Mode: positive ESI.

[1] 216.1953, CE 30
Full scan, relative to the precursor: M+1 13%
55.0552 9 C4H7+
57.0710 11 C4H9+
69.0708 16 C5H9+
71.0864 8 C5H11+
81.0708 25 C6H9+
83.0863 48 C6H11+
85.0653 7 C5H9O+
93.0708 8 C7H9+
95.0863 16 C7H11+
97.1018 36 C7H13+
107.0860 23 C8H11+
109.1014 10 C8H13+
111.0811 17 C7H11O+
121.1012 17 C9H13+
123.1167 9 C9H15+
125.0966 18
135.1176 7 C10H15+
139.1115 9 C9H15O+
163.1485 100 C12H19+
181.1584 48 C12H21O+
198.1848 24
216.1957 13 C12H26NO2+ (precursor)
Interpretation: The ion is C12H26NO2+. Estimated probability 1.00. RT = 12.2 min

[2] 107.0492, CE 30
53.0394 10 C4H5+
60.0452 2
70.0562 7
79.0551 16 C6H7+
83.0941 2
91.0552 3
105.0706 3
107.0492 100 C7H7O+ (precursor)
Interpretation: The ion is C7H7O+. Estimated probability 1.00. RT = 12.0 min

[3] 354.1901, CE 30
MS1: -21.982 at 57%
69.0707 56 C5H9+
103.9007 56
119.0866 64 C9H11+
123.0804 100 C8H11O+
Interpretation: The ion is C18H28NO6+. Estimated probability 0.91. RT = 12.3 min

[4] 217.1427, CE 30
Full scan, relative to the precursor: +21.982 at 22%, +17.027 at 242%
67.0547 11 C5H7+
69.0707 31 C5H9+
81.0707 16 C6H9+
83.0861 19 C6H11+
93.0708 10 C7H9+
95.0862 18 C7H11+
97.0654 23 C6H9O+
107.0859 23 C8H11+
109.1014 13 C8H13+
111.1175 18 C8H15+
121.1011 14 C9H13+
125.0967 14 C8H13O+
130.0326 19
135.1174 100 C10H15+
153.1279 71 C10H17O+
155.0712 12 C8H11O3+
163.1487 15
171.1488 17
173.0812 14 C8H13O4+
198.1849 12
202.9639 14
217.1418 39 C11H21O4+ (precursor)
Interpretation: The ion is C11H21O4+. Estimated probability 1.00. RT = 12.3 min

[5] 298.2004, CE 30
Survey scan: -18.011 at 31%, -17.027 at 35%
58.0660 100 C3H8N+
73.0408 27
83.0862 26 C6H11+
84.9434 21
95.0863 61 C7H11+
97.0654 27 C6H9O+
100.0760 41 C5H10NO+
109.1014 25 C8H13+
121.1011 54 C9H13+
123.0804 36 C8H11O+
133.1012 27 C10H13+
176.8944 21
261.0736 23
Interpretation: The ion is C16H28NO4+. Estimated probability 0.99. RT = 12.5 min

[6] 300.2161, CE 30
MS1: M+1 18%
55.0552 37 C4H7+
57.0705 97 C4H9+
58.0660 100
69.0707 38 C5H9+
69.8853 86
71.0863 31 C5H11+
73.0402 29
83.0862 50 C6H11+
85.0661 28 C5H9O+
89.0605 75
95.0863 60 C7H11+
101.0969 43 C6H13O+
107.0859 31 C8H11+
109.1014 40 C8H13+
121.1011 32 C9H13+
123.0817 36 C8H11O+
133.0866 55
140.1425 35
167.1417 30
210.1856 30 C13H24NO+
236.1370 71
242.2126 31 C14H28NO2+
Interpretation: The ion is C16H30NO4+. Estimated probability 0.97. RT = 12.7 min

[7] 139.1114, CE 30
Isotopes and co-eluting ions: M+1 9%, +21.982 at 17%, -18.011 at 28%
67.0552 46 C5H7+
69.0707 47 C5H9+
71.0369 95
79.0550 43 C6H7+
93.0708 77 C7H9+
95.0863 94 C7H11+
97.0654 80 C6H9O+
111.9691 44
121.1011 100 C9H13+
Interpretation: The ion is C9H15O+. Estimated probability 0.99. RT = 12.2 min

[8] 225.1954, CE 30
57.0707 20 C4H9+
71.0863 4 C5H11+
71.9131 3
81.0707 6 C6H9+
83.0862 5 C6H11+
93.0699 4 C7H9+
95.0863 6 C7H11+
107.0859 7 C8H11+
109.1014 7 C8H13+
110.0972 7 C7H12N+
121.1011 5 C9H13+
124.1130 9 C8H14N+
137.1315 4
138.1269 5
163.1489 10 C12H19+
165.0546 3
180.1751 100 C12H22N+
181.1769 6
190.1598 4 C13H20N+
207.1743 8
208.1686 12
225.1968 12 C13H25N2O+ (precursor)
Interpretation: The ion is C13H25N2O+. Estimated probability 0.99. RT = 12.7 min

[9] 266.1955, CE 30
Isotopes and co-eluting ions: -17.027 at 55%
70.0429 8
83.0862 4
95.0863 5 C7H11+
143.1076 100 C8H15O2+
144.1099 4
Interpretation: Ion C12H28NO5+, likely [M+NH4]+ of C12H24O5; structure open. Class: Fatty Acyls. Estimated probability 0.98. RT = 11.8 min.
Structure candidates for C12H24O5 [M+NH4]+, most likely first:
  2-[2-(2-hydroxyethoxy)ethoxy]ethyl hexanoate, CCCCCC(=O)OCCOCCOCCO: 45%
  not listed: 55%

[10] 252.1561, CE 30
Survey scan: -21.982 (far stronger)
57.0709 13 C4H9+
71.0863 5 C5H11+
81.0707 11 C6H9+
83.0862 9 C6H11+
95.0863 9 C7H11+
98.9846 22
100.8525 5
107.0859 6 C8H11+
110.1048 5
121.1024 8 C9H13+
123.0804 9 C8H11O+
137.1330 8 C10H17+
141.0009 6
153.0904 5
173.8591 5
175.1117 6 C12H15O+
187.1494 5
191.1811 6
197.1175 13 C11H17O3+
235.0976 13
238.7955 6
252.1580 100 C12H23NNaO3+ (precursor)
Interpretation: The ion is C12H23NNaO3+. Another ion of the same compound would help confirm this. Estimated probability 0.91. RT = 11.9 min

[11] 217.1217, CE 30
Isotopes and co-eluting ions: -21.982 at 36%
57.0705 5 C4H9+
69.0707 5 C5H9+
73.0657 5 C4H9O+
83.0869 5
97.1017 4 C7H13+
111.0444 6 C6H7O2+
119.0496 5 C8H7O+
125.0967 10 C8H13O+
130.0327 9
133.0647 9 C9H9O+
147.0806 22 C10H11O+
155.0694 9
161.0966 11 C11H13O+
171.1494 8
173.0812 8
175.1116 100 C12H15O+
176.1160 8
186.9698 5
189.1269 10
198.1849 8
202.9634 11
217.1212 13 C14H17O2+ (precursor)
Interpretation: The ion is C14H17O2+. Estimated probability 0.98. RT = 12.1 min

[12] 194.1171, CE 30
58.0660 11 C3H8N+
69.9346 1
72.0452 1 C3H6NO+
84.9605 2
87.9455 2
89.0605 2
103.9398 4
107.0859 3 C8H11+
109.1014 2 C8H13+
121.1011 3 C9H13+
121.9499 1
128.9507 5
133.1011 2 C10H13+
133.9499 1
135.0446 16 C8H7O2+
137.0965 1 C9H13O+
146.9622 1
147.9660 9
149.0958 3 C10H13O+
165.9756 3
176.1430 13
194.1179 100 C11H16NO2+ (precursor)
Interpretation: The ion is C11H16NO2+. Estimated probability 0.96. RT = 11.7 min.
Structure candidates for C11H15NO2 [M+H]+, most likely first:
  1,3-Benzodioxolylbutanamine, CCC(N)Cc1ccc2c(c1)OCO2: 15%
  CC(N)CCc1ccc2cc1OCO2: 5%
  not listed: 80%

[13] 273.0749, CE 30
57.0709 4
81.0707 4
95.0863 5
111.0444 4
121.0291 5 C7H5O2+
151.1490 3
161.0967 4
165.0184 5 C8H5O4+
179.0335 3
241.0510 45 C14H9O4+
259.0608 100 C14H11O5+
260.0643 5
273.0746 30 C15H13O5+ (precursor)
Interpretation: Ion C15H13O5+, likely [M+H]+ of C15H12O5; structure open. Class: Benzene and substituted derivatives. Estimated probability 0.98. RT = 12.4 min.
Structure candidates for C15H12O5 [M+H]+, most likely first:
  methyl 2-hydroxy-5-(2-hydroxybenzoyl)benzoate, COC(=O)c1cc(C(=O)c2ccccc2O)ccc1O: 18%
  not listed: 82%

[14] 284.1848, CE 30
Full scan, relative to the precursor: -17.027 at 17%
57.0709 37 C4H9+
67.0552 44 C5H7+
69.0707 56 C5H9+
71.0499 34 C4H7O+
81.0707 70 C6H9+
83.0862 66 C6H11+
85.0653 26 C5H9O+
89.0605 48
93.0699 26 C7H9+
95.0863 100 C7H11+
97.1017 40 C7H13+
107.0859 34 C8H11+
109.1014 62 C8H13+
111.1166 22 C8H15+
121.1011 35 C9H13+
123.0804 28 C8H11O+
135.1161 46
163.0754 21
179.1085 36
226.2185 52
236.8372 21
258.1772 22
Interpretation: Ion C15H26NO4+, likely [M+NH4]+ of C15H22O4; structure open. Estimated probability 0.93. RT = 12.1 min

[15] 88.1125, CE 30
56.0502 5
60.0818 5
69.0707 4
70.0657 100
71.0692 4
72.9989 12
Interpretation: No confident match or formula. RT = 12.7 min

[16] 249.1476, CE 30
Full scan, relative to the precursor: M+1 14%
58.0659 7
85.0653 100 C5H9O+
86.0690 3
135.0803 18 C9H11O+
140.1441 3
149.0595 16 C9H9O2+
161.0967 4 C11H13O+
175.1116 14 C12H15O+
204.1370 5
Interpretation: The ion is C15H21O3+. Estimated probability 1.00. RT = 12.5 min.
Structure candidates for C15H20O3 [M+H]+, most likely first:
  1-(4-ethoxyphenyl)-2-(1-methoxycyclobutyl)ethanone, CCOc1ccc(C(=O)CC2(OC)CCC2)cc1: 8%
  1-(4-ethoxyphenyl)-2-(oxan-2-yl)ethanone, CCOc1ccc(C(=O)CC2CCCCO2)cc1: 5%
  not listed: 87%

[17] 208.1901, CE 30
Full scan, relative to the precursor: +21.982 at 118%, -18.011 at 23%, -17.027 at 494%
57.0709 16 C4H9+
58.0660 6
59.0502 100 C3H7O+
73.0657 8 C4H9O+
74.9390 5
89.0597 6 C4H9O2+
95.0863 5 C7H11+
104.9645 10
114.9572 14
115.1128 11 C7H15O+
115.9644 5
117.9801 12
121.1011 9
133.1012 7
143.9591 8
149.0595 15
151.1120 8
161.1336 7
161.9691 11
163.1110 6
191.1059 5
Interpretation: The ion is C10H26NO3+. Another ion of the same compound would help confirm this. Estimated probability 0.97. RT = 12.2 min

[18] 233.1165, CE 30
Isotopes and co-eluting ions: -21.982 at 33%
69.0343 15 C4H5O+
149.0595 92 C9H9O2+
150.0639 4
174.1290 3
205.1227 100 C13H17O2+
206.1273 7
233.1169 31 C14H17O3+ (precursor)
Interpretation: The ion is C14H17O3+. Class: Organooxygen compounds. Estimated probability 1.00. RT = 12.3 min

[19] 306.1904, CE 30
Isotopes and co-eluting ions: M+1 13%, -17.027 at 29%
59.0498 14 C3H7O+
88.0763 27
97.1017 39 C7H13+
101.0603 75 C5H9O2+
111.0444 92 C6H7O2+
125.0966 100 C8H13O+
127.0745 16
129.0552 81 C6H9O3+
143.1064 92 C8H15O2+
147.0654 26 C6H11O4+
253.1450 37 C14H21O4+
Interpretation: The ion is C14H28NO6+. Estimated probability 1.00. RT = 12.1 min

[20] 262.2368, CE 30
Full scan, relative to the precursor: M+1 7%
58.0660 4 C3H8N+
74.0608 2 C3H8NO+
84.9605 3
111.0444 2
122.0816 8 C4H12NO3+
152.9019 2
167.0721 2
169.0871 2
174.9009 2
175.1117 3
191.1059 1
192.9103 4
214.2165 24 C13H28NO+
235.1318 2
244.2273 2 C14H30NO2+
248.9015 2
262.2377 100 C14H32NO3+ (precursor)
Interpretation: The ion is C14H32NO3+. Estimated probability 0.98. RT = 12.4 min.
Structure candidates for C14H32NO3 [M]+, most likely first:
  CCCCCCCCCC[N+](O)(CCO)CCO (in silico): 10%
  CCCCCCCCCC[N+](CO)(CO)CCO (in silico): 4%
  not listed: 86%

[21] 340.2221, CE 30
57.0705 4 C4H9+
58.0660 7 C3H8N+
73.0402 7 C2H5N2O+
217.1214 4
235.1317 100 C12H17N3O2+•
236.1370 7
295.1653 4
Interpretation: Best formula C17H29N3O4 as [M+H]+; not identified further. RT = 12.0 min

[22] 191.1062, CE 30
57.0709 21 C4H9+
59.0502 46 C3H7O+
73.0657 4 C4H9O+
84.9605 14
93.0376 8
100.1131 10
101.0603 4
113.9641 15
117.0738 5
127.9565 12
128.9507 26
131.0498 6 C9H7O+
131.9738 4
135.0836 12
145.1009 100 C11H13+
145.9667 18
146.9622 7
148.1126 18
163.9778 7
173.0959 64 C12H13O+
174.1007 3
177.9569 5
Interpretation: The ion is C12H15O2+. Estimated probability 0.99. RT = 12.0 min.
Structure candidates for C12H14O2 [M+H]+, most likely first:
  Butylphthalide, CCCCC1OC(=O)c2ccccc21: 26%
  not listed: 74%

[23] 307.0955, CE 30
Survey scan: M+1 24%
121.0290 100 C7H5O2+
122.0316 4
213.0554 40 C13H9O3+
235.1317 52
236.1369 5
307.0968 89 C19H15O4+ (precursor)
Interpretation: Ion C19H15O4+, likely [M+H]+ of C19H14O4; structure open. Class: Benzene and substituted derivatives. Estimated probability 0.99. RT = 12.6 min.
Structure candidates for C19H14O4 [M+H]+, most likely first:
  O=C(c1ccc(O)cc1)c1ccc(O)cc1-c1ccc(O)cc1: 11%
  [4-(4-hydroxyphenoxy)phenyl]-(4-hydroxyphenyl)methanone, O=C(c1ccc(O)cc1)c1ccc(Oc2ccc(O)cc2)cc1: 4%
  O=C(c1ccc(O)cc1)c1ccc(O)c(-c2ccc(O)cc2)c1: 3%
  not listed: 82%

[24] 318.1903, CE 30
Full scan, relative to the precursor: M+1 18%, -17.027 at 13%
57.0709 69 C4H9+
58.0739 37
59.0502 33 C3H7O+
71.0863 38 C5H11+
81.0707 36 C6H9+
83.0862 33 C6H11+
88.0763 100 C4H10NO+
95.0863 38 C7H11+
97.0654 60 C6H9O+
99.0444 91 C5H7O2+
109.1014 48 C8H13+
115.0753 43 C6H11O2+
123.0804 55 C8H11O+
193.0501 38
Interpretation: The ion is C15H28NO6+. Estimated probability 0.90. RT = 12.0 min

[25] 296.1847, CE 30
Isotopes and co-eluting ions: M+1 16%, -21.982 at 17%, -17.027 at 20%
71.8993 24
72.0452 24 C3H6NO+
93.0708 13 C7H9+
95.0863 17 C7H11+
97.0654 17 C6H9O+
100.0759 100 C5H10NO+
107.0849 12 C8H11+
109.0669 13
121.1011 23 C9H13+
123.0804 27 C8H11O+
137.1330 13 C10H17+
159.1177 13 C12H15+
177.0329 16
179.1062 11
201.8632 35
219.8752 27
225.0869 14
225.8865 23
235.1318 18
Interpretation: The ion is C16H26NO4+. Estimated probability 0.92. RT = 12.6 min

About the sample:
Organism or sample type: Homo sapiens
Acquired on: Agilent 6545 QTOF
Genotype: control (empty vector)
Extract: 80% methanol
Strain: MDA-MB-231
Material: breast cancer cells
Sample: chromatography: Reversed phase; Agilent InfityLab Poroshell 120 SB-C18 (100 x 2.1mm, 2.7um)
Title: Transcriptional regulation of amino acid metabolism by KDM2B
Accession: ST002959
